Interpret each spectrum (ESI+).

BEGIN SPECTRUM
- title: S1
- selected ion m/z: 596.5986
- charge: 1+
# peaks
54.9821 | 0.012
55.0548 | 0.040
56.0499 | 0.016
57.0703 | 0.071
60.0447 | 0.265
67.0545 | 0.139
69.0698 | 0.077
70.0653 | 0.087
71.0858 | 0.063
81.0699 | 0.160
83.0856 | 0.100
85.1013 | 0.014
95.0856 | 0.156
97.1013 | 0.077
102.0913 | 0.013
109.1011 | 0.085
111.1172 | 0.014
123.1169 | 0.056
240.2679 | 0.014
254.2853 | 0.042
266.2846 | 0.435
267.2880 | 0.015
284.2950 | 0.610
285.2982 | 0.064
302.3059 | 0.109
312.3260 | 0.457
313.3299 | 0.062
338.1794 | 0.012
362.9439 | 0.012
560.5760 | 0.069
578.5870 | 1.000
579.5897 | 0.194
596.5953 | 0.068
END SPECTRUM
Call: Ion C38H78NO3+, likely [M+H]+ of C38H77NO3; structure open. Class: Sphingolipids. Confidence 0.99. It comes off at 11.1 min.

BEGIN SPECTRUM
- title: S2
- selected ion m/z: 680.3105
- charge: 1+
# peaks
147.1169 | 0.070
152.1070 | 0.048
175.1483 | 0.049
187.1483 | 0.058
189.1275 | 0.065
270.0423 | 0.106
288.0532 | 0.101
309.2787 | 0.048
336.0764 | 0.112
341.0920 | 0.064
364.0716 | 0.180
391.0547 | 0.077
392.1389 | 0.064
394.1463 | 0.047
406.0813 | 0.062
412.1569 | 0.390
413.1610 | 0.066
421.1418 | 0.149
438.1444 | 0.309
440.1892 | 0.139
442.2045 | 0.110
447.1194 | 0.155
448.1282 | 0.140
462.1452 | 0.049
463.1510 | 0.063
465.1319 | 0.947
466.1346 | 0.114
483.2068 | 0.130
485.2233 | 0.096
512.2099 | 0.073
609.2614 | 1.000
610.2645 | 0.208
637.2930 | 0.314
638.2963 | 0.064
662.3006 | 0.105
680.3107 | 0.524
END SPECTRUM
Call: The ion is best explained as C30H41F3N9O6+. It comes off at 8.4 min.

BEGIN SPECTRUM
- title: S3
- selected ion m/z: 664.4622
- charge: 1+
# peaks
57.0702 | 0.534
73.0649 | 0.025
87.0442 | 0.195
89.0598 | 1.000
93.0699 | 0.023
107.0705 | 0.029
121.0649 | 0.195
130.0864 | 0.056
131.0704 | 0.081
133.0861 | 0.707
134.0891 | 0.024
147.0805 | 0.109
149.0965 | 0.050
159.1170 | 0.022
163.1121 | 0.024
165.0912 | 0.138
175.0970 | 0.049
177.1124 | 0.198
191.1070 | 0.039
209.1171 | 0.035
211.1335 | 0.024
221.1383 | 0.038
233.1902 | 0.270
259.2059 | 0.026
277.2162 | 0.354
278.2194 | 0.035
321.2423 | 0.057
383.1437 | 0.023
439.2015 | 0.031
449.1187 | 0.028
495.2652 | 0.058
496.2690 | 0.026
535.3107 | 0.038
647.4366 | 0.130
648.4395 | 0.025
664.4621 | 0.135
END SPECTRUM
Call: Composition C34H66NO11+; not identified further. Class: Benzene and substituted derivatives. Confidence 1.00. It comes off at 6.6 min.

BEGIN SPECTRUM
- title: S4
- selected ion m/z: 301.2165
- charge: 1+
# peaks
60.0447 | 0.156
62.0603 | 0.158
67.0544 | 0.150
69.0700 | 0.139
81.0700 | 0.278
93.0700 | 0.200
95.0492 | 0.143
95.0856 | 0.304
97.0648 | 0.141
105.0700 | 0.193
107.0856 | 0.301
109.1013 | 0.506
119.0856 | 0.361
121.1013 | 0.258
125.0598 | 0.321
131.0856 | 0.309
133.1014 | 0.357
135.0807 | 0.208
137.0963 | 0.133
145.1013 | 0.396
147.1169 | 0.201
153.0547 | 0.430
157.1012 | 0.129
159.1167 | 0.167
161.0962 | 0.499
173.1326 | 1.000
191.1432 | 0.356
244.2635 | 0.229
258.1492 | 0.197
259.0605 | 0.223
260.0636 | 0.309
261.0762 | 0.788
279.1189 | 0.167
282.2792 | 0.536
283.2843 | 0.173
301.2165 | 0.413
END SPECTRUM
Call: Peaks explained: 173.1326 C13H17+, 161.0962 C11H13O+, 145.1013 C11H13+, 133.1014 C10H13+, 119.0856 C9H11+, 109.1013 C8H13+. Composition C20H29O2+; not identified further. Confidence 0.99. It comes off at 6.3 min.

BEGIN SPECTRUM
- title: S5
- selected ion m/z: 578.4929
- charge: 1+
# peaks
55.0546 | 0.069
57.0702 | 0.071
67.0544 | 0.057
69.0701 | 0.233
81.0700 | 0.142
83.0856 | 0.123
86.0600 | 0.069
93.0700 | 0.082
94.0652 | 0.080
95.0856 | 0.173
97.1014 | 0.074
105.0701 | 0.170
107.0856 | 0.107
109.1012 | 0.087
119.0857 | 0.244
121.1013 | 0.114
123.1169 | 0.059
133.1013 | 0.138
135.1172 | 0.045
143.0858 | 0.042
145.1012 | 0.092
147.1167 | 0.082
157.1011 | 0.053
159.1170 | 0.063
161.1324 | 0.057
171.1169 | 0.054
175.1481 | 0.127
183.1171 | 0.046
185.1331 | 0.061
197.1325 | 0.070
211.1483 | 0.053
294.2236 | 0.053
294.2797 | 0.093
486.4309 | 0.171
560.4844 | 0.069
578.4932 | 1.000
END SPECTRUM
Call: Peaks explained: 486.4309 C32H56NO2+, 119.0857 C9H11+, 95.0856 C7H11+, 69.0701 C5H9+. Formula only (level 4): ion C39H64NO2+; adduct uncertain. It comes off at 10.6 min.

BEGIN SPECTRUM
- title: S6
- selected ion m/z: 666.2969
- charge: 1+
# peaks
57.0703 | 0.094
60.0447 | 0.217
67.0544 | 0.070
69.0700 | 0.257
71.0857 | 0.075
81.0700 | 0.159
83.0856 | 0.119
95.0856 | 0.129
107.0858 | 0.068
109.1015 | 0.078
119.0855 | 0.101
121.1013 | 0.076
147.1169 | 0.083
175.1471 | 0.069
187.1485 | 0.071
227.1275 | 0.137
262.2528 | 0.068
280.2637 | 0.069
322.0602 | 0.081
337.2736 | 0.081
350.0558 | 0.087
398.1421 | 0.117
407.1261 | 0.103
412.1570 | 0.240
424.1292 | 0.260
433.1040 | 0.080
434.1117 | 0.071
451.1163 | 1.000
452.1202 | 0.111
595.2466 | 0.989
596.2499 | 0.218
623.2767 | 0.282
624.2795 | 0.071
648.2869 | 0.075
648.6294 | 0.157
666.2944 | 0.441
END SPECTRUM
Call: Precursor ion composition C29H48NO16+; no structure assigned. It comes off at 9.3 min.

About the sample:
Organism or sample type: Alternaria
Instrument: Q Exactive
Study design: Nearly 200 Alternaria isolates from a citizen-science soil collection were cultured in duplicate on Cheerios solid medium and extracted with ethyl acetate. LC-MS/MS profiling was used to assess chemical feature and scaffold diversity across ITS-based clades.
Time: 3 weeks
Extract: ethyl acetate
Material: fungal culture extract
Method: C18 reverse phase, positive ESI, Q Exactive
Dataset: Chemical and Genetic Fungal Diversity
Repository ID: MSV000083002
